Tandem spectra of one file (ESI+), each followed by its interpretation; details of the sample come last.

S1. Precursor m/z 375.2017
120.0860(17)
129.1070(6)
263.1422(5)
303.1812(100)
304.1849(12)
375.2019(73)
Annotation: Likely formula C16H32O8 ([M+Na]+, ion C16H32NaO8+). Likely class: Carboxylic acids and derivatives. It comes off at 236 s.
Ranked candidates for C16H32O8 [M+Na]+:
CCCOCCOCCOCCOCCOCCOCCC(=O)O (0.10)
CC(C)OCCOCCOCCOCCOCCOCCC(=O)O (0.08)
something else (0.82)

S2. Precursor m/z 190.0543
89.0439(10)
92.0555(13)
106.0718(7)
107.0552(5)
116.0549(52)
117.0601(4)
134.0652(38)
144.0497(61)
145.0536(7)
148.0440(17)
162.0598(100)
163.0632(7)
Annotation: The ion is C7H12NO3S+. Likely class: Carboxylic acids and derivatives. It comes off at 166 s.

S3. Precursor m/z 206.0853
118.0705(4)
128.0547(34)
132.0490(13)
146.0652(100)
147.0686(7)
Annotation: C8H16NO3S+ fits the precursor and fragments; [M+H]+ of C8H15NO3S. Structure not assigned. It comes off at 229 s.

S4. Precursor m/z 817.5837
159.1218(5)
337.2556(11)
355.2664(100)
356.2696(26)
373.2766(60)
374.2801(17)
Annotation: Tentative composition C48H81O10+. It comes off at 303 s.
Ranked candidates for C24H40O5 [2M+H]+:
cholic acid, CC(CCC(=O)O)C1CCC2C3C(O)CC4CC(O)CCC4(C)C3CC(O)C12C (0.30)
something else (0.70)

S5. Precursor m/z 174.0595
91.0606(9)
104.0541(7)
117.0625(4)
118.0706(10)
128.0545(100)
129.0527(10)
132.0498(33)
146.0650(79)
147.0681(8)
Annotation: Tentative composition C7H12NO2S+. It comes off at 188 s.
Ranked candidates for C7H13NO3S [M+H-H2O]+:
N-acetyl-dl-methionine, CSCCC(NC(C)=O)C(=O)O (0.21)
something else (0.79)

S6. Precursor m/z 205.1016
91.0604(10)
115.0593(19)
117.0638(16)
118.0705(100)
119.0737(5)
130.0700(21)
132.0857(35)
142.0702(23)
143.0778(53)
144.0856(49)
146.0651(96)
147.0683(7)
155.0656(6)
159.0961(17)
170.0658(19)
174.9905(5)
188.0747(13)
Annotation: Formula only (level 4): C8H16N2O2S, [M+H]+. It comes off at 119 s.

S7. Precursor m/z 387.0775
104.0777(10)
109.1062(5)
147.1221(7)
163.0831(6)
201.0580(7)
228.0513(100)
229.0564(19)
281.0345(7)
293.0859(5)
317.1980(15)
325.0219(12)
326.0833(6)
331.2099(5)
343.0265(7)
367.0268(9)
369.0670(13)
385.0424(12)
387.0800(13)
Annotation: The ion is best explained as C15H12FN8O2S+. It comes off at 263 s.

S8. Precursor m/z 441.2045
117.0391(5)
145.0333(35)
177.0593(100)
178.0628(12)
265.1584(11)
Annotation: Diferuloyl putrescine, C24H28N2O6, [M+H]+, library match (level 2). SMILES COc1cc(C=CC(=O)NCCCCNC(=O)C=Cc2ccc(O)c(OC)c2)ccc1O. It comes off at 260 s.

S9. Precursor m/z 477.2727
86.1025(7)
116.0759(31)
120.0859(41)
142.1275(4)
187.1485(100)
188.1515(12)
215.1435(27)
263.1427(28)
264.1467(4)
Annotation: Likely formula C24H36N4O6 ([M+H]+, ion C24H37N4O6+). Likely class: Polypeptides. It comes off at 223 s.
Ranked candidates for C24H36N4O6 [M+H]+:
CCC(C)C(NC(=O)C(N)C(C)O)C(=O)NC(Cc1ccccc1)C(=O)N1CCCC1C(=O)O (in silico) (0.13)
CC(C)CC(NC(=O)C(N)C(C)O)C(=O)NC(Cc1ccccc1)C(=O)N1CCCC1C(=O)O (in silico) (0.08)
something else (0.79)

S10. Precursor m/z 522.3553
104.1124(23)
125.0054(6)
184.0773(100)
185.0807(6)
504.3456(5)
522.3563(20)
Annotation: [M+H]+ of LPC 18:1, C26H52NO7P; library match, given at the level the spectrum supports. It comes off at 410 s.

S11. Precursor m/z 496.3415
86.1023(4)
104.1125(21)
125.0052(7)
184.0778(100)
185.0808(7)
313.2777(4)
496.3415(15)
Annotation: The ion is C24H51NO7P+. Likely class: Glycerophospholipids. It comes off at 401 s.

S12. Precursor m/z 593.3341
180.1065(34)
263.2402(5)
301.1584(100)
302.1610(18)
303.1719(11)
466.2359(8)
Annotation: Likely formula C33H44N4O6 ([M+H]+, ion C33H45N4O6+). Likely class: Tetrapyrroles and derivatives. It comes off at 413 s.
Ranked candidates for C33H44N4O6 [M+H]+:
Urobilinogen, CCC1=C(C)C(Cc2[nH]c(Cc3[nH]c(CC4NC(=O)C(C)=C4CC)c(C)c3CCC(=O)O)c(CCC(=O)O)c2C)NC1=O (0.45)
something else (0.55)

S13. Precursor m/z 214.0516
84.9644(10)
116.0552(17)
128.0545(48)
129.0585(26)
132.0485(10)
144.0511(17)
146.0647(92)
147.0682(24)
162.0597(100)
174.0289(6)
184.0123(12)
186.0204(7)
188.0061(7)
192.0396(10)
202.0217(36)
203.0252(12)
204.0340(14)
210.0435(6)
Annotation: Likely formula C7H13NO3S ([M+Na]+, ion C7H13NNaO3S+). Likely class: Carboxylic acids and derivatives. This ion alone may not settle the call. It comes off at 187 s.

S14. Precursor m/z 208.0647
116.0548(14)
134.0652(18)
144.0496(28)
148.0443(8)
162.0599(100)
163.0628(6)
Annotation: The ion is C7H14NO4S+. Likely class: Carboxylic acids and derivatives. It comes off at 163 s.

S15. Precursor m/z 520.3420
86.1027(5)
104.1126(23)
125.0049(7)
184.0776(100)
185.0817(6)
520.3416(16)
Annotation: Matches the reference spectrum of LPC 18:2: C26H50NO7P, ion [M+H]+. It comes off at 388 s.

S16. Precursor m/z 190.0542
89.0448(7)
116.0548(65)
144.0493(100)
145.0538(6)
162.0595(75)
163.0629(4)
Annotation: Likely formula C7H11NO3S ([M+H]+, ion C7H12NO3S+). Likely class: Carboxylic acids and derivatives. It comes off at 221 s.

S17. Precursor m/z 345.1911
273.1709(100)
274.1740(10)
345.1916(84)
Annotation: Likely formula C15H30O7 ([M+Na]+, ion C15H30NaO7+). It comes off at 243 s.
Ranked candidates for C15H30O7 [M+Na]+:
CC(O)COC(C)COC(C)COC(C)COCCC(=O)O (0.22)
CC(O)COC(C)COC(C)COC(C)COC(C)C(=O)O (in silico) (0.12)
CCCCOCCOCCOCCOCCOCCC(=O)O (0.07)
something else (0.59)

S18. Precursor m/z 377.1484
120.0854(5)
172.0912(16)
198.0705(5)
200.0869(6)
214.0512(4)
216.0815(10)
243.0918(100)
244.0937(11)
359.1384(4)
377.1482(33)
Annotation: Riboflavin, Cc1cc2nc3c(=O)[nH]c(=O)nc-3n(CC(O)C(O)C(O)CO)c2cc1C; C17H20N4O6, [M+H]+. No standard was run. It comes off at 192 s.
Ranked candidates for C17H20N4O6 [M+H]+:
Riboflavin, Cc1cc2nc3c(=O)[nH]c(=O)nc-3n(CC(O)C(O)C(O)CO)c2cc1C (0.93)
something else (0.07)

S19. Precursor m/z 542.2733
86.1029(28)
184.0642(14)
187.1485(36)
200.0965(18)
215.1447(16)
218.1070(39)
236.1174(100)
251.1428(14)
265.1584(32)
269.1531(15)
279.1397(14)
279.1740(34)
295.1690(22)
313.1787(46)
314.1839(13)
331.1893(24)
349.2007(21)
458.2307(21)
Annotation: Likely formula C25H39N3O10 ([M+H]+, ion C25H40N3O10+). Likely class: Carboxylic acids and derivatives. It comes off at 209 s.
Ranked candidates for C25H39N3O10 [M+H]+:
CC(C)CC(NC(=O)C(NCC(=O)C(O)C(O)C(O)CO)C(C)O)C(=O)NC(Cc1ccccc1)C(=O)O (in silico) (0.18)
CCC(C)C(NC(=O)C(NCC(=O)C(O)C(O)C(O)CO)C(C)O)C(=O)NC(Cc1ccccc1)C(=O)O (in silico) (0.03)
something else (0.79)

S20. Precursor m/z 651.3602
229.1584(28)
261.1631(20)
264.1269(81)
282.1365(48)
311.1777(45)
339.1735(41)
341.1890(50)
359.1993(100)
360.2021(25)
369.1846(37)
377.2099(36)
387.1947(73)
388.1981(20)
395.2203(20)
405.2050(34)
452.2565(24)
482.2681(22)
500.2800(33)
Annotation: Likely formula C32H50N4O10 ([M+H]+, ion C32H51N4O10+). Likely class: Carboxylic acids and derivatives. It comes off at 242 s.
Ranked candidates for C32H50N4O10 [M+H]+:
CC(C)CC(NC(=O)C(Cc1ccccc1)NCC(=O)C(O)C(O)C(O)CO)C(=O)NC(CC(C)C)C(=O)N1CCCC1C(=O)O (in silico) (0.18)
something else (0.82)

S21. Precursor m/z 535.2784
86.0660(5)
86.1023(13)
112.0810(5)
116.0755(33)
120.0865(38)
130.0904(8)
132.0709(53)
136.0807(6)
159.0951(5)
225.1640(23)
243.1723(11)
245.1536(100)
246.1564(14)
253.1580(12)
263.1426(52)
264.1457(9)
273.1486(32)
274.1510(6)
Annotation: Likely formula C26H38N4O8 ([M+H]+, ion C26H39N4O8+). Likely class: Polypeptides. It comes off at 225 s.

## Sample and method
Source: Mus musculus
Instrument: impact
Method: LC-MS C18 positive ESI, maXis Impact
Extract: 50% methanol
Latitude and longitude as deposited: 32.84 N, 117.26 W
Material: feces
Health: Chagas disease (infected)
Infection phase: post
Treatment: Trypanosoma cruzi infection (CL+Luc)
Time: day 28 post-infection
Tags: Chagas, fecal, Trypanosoma cruzi
MassIVE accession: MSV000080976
